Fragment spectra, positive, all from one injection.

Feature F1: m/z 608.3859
[{87.0442, 14} C4H7O2+|{89.0599, 100} C4H9O2+|{131.0704, 3}|{133.0861, 67} C6H13O3+|{177.1123, 14} C8H17O4+|{221.1387, 2} C10H21O5+|{591.3591, 6}]
Annotation: Tentative: HO-PEG13-OH (C26H54O14, [M+NH4]+), OCCOCCOCCOCCOCCOCCOCCOCCOCCOCCOCCOCCOCCO, or a close isomer. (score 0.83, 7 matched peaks). It comes off at 4.4 min.

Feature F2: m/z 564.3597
[{87.0443, 11} C4H7O2+|{89.0599, 100} C4H9O2+ from *CCOCCO|{131.0704, 3} C6H11O3+|{133.0861, 64} C6H13O3+ from *CCOCCOCCO|{175.0968, 2} C8H15O4+|{177.1123, 16} C8H17O4+ from *CCOCCOCCOCCO|{221.1388, 2} C10H21O5+ from *CCOCCOCCOCCOCCO|{547.3335, 7} C24H51O13+ (loss of NH3)]
Annotation: Putatively dodecaethylene glycol (C24H50O13, [M+NH4]+): OCCOCCOCCOCCOCCOCCOCCOCCOCCOCCOCCOCCO. Belongs to Organooxygen compounds. It comes off at 4.3 min.

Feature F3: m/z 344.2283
[{80.9479, 3}|{82.9452, 2}|{87.0443, 20} C4H7O2+|{89.0599, 100} C4H9O2+ from *CCOCCO|{133.0860, 75} C6H13O3+ from *CCOCCOCCO|{175.0964, 3}|{177.1125, 14} C8H17O4+ from *CCOCCOCCOCCO|{221.1395, 3}|{263.1498, 2}|{316.2617, 2}|{316.3114, 4}|{316.3443, 3}|{327.1652, 3}|{327.2018, 37} C14H31O8+ (loss of NH3)]
Annotation: [M+NH4]+ of C14H30O8: heptaethylene glycol, OCCOCCOCCOCCOCCOCCOCCO. It comes off at 2.7 min.
Candidates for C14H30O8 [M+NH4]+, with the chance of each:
heptaethylene glycol, OCCOCCOCCOCCOCCOCCOCCO: 0.95
other: 0.05

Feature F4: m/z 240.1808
[{89.0598, 5} C4H9O2+ from *COCCOC|{103.0755, 100} C5H11O2+ from *CCOCCOC|{133.0859, 3}|{147.1017, 20} C7H15O3+ from *CCOCCOCCOC|{223.1544, 15} C10H23O5+ (loss of NH3)]
Annotation: [M+NH4]+ of C10H22O5: Tetraglyme, COCCOCCOCCOCCOC. It comes off at 3.7 min.
Candidates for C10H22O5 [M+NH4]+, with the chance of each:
Tetraglyme, COCCOCCOCCOCCOC: 0.97
other: 0.03

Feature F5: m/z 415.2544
[{80.9481, 5}|{87.0443, 4} C4H7O2+|{89.0599, 100} C4H9O2+|{90.9766, 4}|{91.8924, 3}|{131.0709, 4} C6H11O3+|{133.0861, 66} C6H13O3+|{137.0739, 2}|{149.8328, 2}|{177.1121, 10} C8H17O4+|{309.1886, 2}]
Annotation: Level 3: C18H38O10 | [M+H]+ | Nonaethylene glycol or isomer | OCCOCCOCCOCCOCCOCCOCCOCCOCCO. Class: Organooxygen compounds. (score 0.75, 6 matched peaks). It comes off at 3.7 min.

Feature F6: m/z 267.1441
[{80.9481, 3}|{82.9450, 3}|{87.0441, 4}|{89.0597, 20} C4H9O2+|{103.0388, 3}|{117.0547, 100} C5H9O3+|{133.0860, 13} C6H13O3+|{161.0813, 3}|{209.0789, 5}]
Annotation: Composition C11H23O7+; not identified further. Class: Carboxylic acids and derivatives. It comes off at 3.3 min.

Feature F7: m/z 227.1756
[{83.0857, 3}|{90.9767, 7}|{100.1122, 100} C6H14N+|{114.0916, 8} C6H12NO+|{151.0725, 3}|{209.1652, 29} C12H21N2O+ (loss of H2O)|{227.1756, 45} precursor]
Annotation: Composition C12H23N2O2+; not identified further. It comes off at 2.7 min.

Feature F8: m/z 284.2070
[{89.0599, 55} C4H9O2+|{103.0391, 3}|{133.0861, 48} C6H13O3+|{151.0966, 5} C6H15O4+|{177.1125, 9}|{195.1232, 3}|{239.1492, 100} C10H23O6+ (loss of C2H7N)|{284.2084, 3} precursor]
Annotation: C12H30NO6+; most likely C12H26O6 as [M+NH4]+. No structure assigned. Class: Organooxygen compounds. It comes off at 2.3 min.
Candidates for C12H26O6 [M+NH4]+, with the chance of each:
3,6,9,12,15-Pentaoxaheptadecan-1-ol, CCOCCOCCOCCOCCOCCO: 0.53
other: 0.47

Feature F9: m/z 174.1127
[{88.0758, 70} C4H10NO+ (loss of C4H6O2)|{114.0551, 14} C5H8NO2+ (loss of C3H8O)|{142.0864, 100} C7H12NO2+ (loss of CH4O)|{174.1127, 47} precursor]
Annotation: C8H16NO3+; most likely C8H15NO3 as [M+H]+. No structure assigned. It comes off at 2.0 min.
Candidates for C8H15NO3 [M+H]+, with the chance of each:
3-methoxy-1-morpholin-4-ylpropan-1-one, COCCC(=O)N1CCOCC1: 0.45
other: 0.55

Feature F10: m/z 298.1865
[{78.1054, 5}|{87.0443, 30} C4H7O2+|{89.0597, 34} C4H9O2+|{91.8928, 5}|{103.0391, 69} C4H7O3+|{107.0701, 6} C4H11O3+|{121.0861, 24} C5H13O3+|{131.0704, 27} C6H11O3+|{133.0861, 51} C6H13O3+|{147.0652, 13} C6H11O4+|{151.0974, 8} C6H15O4+|{171.0161, 5}|{207.1232, 43} C9H19O5+ (loss of C3H9NO2)|{235.1171, 25} C10H19O6+ (loss of C2H9NO)|{253.1284, 100} C10H21O7+ (loss of C2H7N)|{262.2260, 5}|{281.1381, 8}|{298.1875, 8} precursor]
Annotation: C12H28NO7+; most likely C12H24O7 as [M+NH4]+. No structure assigned. Class: Carboxylic acids and derivatives. It comes off at 2.4 min.
Candidates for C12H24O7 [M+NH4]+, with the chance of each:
CCOC(=O)COCCOCCOCCOCCO: 0.48
other: 0.52

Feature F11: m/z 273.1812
[{88.0758, 5} C4H10NO+|{114.0552, 23} C5H8NO2+|{116.1070, 4} C6H14NO+|{132.1021, 100} C6H14NO2+|{142.0869, 7} C7H12NO2+|{154.0864, 2}|{255.1706, 3}|{273.1812, 34} precursor]
Annotation: C13H25N2O4+; most likely C13H24N2O4 as [M+H]+. No structure assigned. It comes off at 3.4 min.

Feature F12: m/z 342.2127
[{87.0443, 100} C4H7O2+|{89.0599, 10} C4H9O2+|{103.0391, 14} C4H7O3+|{103.0756, 4}|{117.0548, 50} C5H9O3+|{133.0861, 4}|{161.0806, 3}|{325.1870, 5} C14H29O8+ (loss of NH3)]
Annotation: C14H32NO8+; most likely C14H28O8 as [M+NH4]+. No structure assigned. It comes off at 3.8 min.
Candidates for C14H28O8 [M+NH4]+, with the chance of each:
COC(=O)CCOCCOCCOCCOCCOCCO: 0.11
formylmethyl hexaethylene glycol, O=CCOCCOCCOCCOCCOCCOCCO: 0.05
other: 0.84

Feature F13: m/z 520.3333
[{87.0442, 10} C4H7O2+|{89.0598, 100} C4H9O2+ from *CCOCCO|{131.0704, 3} C6H11O3+|{133.0860, 67} C6H13O3+ from *CCOCCOCCO|{175.0966, 2} C8H15O4+|{177.1123, 16} C8H17O4+ from *CCOCCOCCOCCO|{221.1386, 3} C10H21O5+ from *CCOCCOCCOCCOCCO|{503.3066, 10} C22H47O12+ (loss of NH3)]
Annotation: C22H46O12, seen as [M+NH4]+. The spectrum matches undecaethylene glycol, OCCOCCOCCOCCOCCOCCOCCOCCOCCOCCOCCO (MSI level 2). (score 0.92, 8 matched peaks). It comes off at 4.1 min.

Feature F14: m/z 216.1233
[{88.0760, 2}|{96.0809, 5} C6H10N+|{99.0441, 4}|{101.0598, 6} C5H9O2+|{124.0759, 16} C7H10NO+ (loss of C3H8O3)|{129.0547, 2}|{142.0864, 3}|{156.1022, 100} C8H14NO2+ (loss of C2H4O2)|{184.0971, 81} C9H14NO3+ (loss of CH4O)|{199.0962, 3}|{216.1210, 2} precursor]
Annotation: Composition C10H18NO4+; not identified further. It comes off at 3.5 min.

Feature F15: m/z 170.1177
[{79.0545, 42} C6H7+ (loss of C3H9NO2)|{81.0701, 13} C6H9+ (loss of C3H7NO2)|{83.0857, 53} C6H11+ (loss of C3H5NO2)|{86.0602, 13} C4H8NO+ (loss of C5H8O)|{93.0700, 21} C7H9+ (loss of C2H7NO2)|{97.1013, 100} C7H13+ (loss of C2H3NO2)|{100.0759, 5} C5H10NO+ (loss of C4H6O)|{100.1122, 14} C6H14N+ (loss of C3H2O2)|{107.0856, 95} C8H11+ (loss of CH5NO2)|{109.1011, 10} C8H13+ (loss of CH3NO2)|{110.0682, 5}|{124.1122, 50} C8H14N+ (loss of CH2O2)|{125.0962, 99} C8H13O+ (loss of CH3NO)|{135.0806, 43} C9H11O+ (loss of H2O + NH3)|{142.1228, 35} C8H16NO+ (loss of CO)|{152.1071, 19} C9H14NO+ (loss of H2O)|{153.0911, 19} C9H13O2+ (loss of NH3)|{170.1177, 71} precursor]
Annotation: Composition C9H16NO2+; not identified further. It comes off at 3.9 min.

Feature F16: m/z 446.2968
[{80.9482, 2}|{87.0442, 6} C4H7O2+|{89.0599, 86} C4H9O2+|{103.0755, 100} C5H11O2+|{117.0912, 3}|{133.0862, 62} C6H13O3+|{147.1019, 37} C7H15O3+|{177.1130, 16} C8H17O4+|{385.2442, 2}|{429.2680, 16}|{446.2975, 3} precursor]
Annotation: C19H44NO10+; most likely C19H40O10 as [M+NH4]+. No structure assigned. Class: Organooxygen compounds. It comes off at 4.3 min.
Candidates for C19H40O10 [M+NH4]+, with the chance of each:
nonaethylene glycol monomethyl ether, COCCOCCOCCOCCOCCOCCOCCOCCOCCO: 0.50
other: 0.50

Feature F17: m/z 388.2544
[{87.0442, 4} C4H7O2+|{89.0598, 100} C4H9O2+ from *CCOCCO|{133.0860, 74} C6H13O3+ from *CCOCCOCCO|{177.1123, 20} C8H17O4+ from *CCOCCOCCOCCO|{221.1384, 3}|{283.1751, 4}|{327.2018, 3}|{371.2279, 33} C16H35O9+ (loss of NH3)]
Annotation: [M+NH4]+ of C16H34O9: Octaethylene glycol, OCCOCCOCCOCCOCCOCCOCCOCCO. Class: Organooxygen compounds. It comes off at 3.5 min.
Candidates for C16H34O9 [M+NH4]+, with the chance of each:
Octaethylene glycol, OCCOCCOCCOCCOCCOCCOCCOCCO: 0.92
other: 0.08

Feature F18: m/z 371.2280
[{80.9480, 4}|{82.9455, 3}|{87.0443, 6} C4H7O2+|{89.0599, 100} C4H9O2+ from *CCOCCO|{107.0934, 2}|{113.8823, 3}|{133.0861, 54} C6H13O3+ from *CCOCCOCCO|{144.1590, 3}|{148.0783, 2}|{161.0945, 3}|{177.1127, 13} C8H17O4+ from *CCOCCOCCOCCO|{221.1372, 3}|{371.2288, 3} precursor]
Annotation: [M+H]+ of C16H34O9: Octaethylene glycol, OCCOCCOCCOCCOCCOCCOCCOCCO. It comes off at 3.5 min.
Candidates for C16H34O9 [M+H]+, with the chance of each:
Octaethylene glycol, OCCOCCOCCOCCOCCOCCOCCOCCO: 0.91
other: 0.09

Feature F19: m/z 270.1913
[{89.0598, 64} C4H9O2+|{103.0755, 100} C5H11O2+ from *CCOCCOC|{133.0861, 47} C6H13O3+|{147.1017, 29} C7H15O3+ from *CCOCCOCCOC|{165.1124, 2}|{177.1124, 8} C8H17O4+ (loss of C3H11NO2)|{209.1384, 3}|{253.1648, 70} C11H25O6+ (loss of NH3)]
Annotation: [M+NH4]+ of C11H24O6: 2,5,8,11,14-Pentaoxahexadecan-16-ol, COCCOCCOCCOCCOCCO. Class: Organooxygen compounds. It comes off at 3.2 min.
Candidates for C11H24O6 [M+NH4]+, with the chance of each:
2,5,8,11,14-Pentaoxahexadecan-16-ol, COCCOCCOCCOCCOCCO: 0.95
other: 0.05

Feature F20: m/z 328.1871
[{88.0759, 20} C4H10NO+|{89.0598, 16} C4H9O2+|{100.0394, 35} C4H6NO2+|{114.0550, 42} C5H8NO2+|{133.0858, 8} C6H13O3+|{136.0395, 16} C7H6NO2+|{138.0550, 12} C7H8NO2+|{140.0707, 5} C7H10NO2+|{142.0864, 88} C7H12NO2+|{154.0500, 34} C7H8NO3+|{154.0863, 9} C8H12NO2+|{172.0970, 48} C8H14NO3+|{187.1079, 44} C8H15N2O3+|{199.1080, 20} C9H15N2O3+|{223.1079, 15} C11H15N2O3+|{283.1765, 12}|{310.1761, 9} C15H24N3O4+ (loss of H2O)|{328.1872, 100} precursor]
Annotation: C15H26N3O5+; most likely C15H25N3O5 as [M+H]+. No structure assigned. It comes off at 2.5 min.

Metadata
Source: Pseudo-nitzschia cuspidata
Acquired on: Q Exactive
Sample metadata: method: Q Exactive; treatment: jasmonic acid
Title: 220420 PcuspJA EnvMetabOrbi
Keywords: Ocean
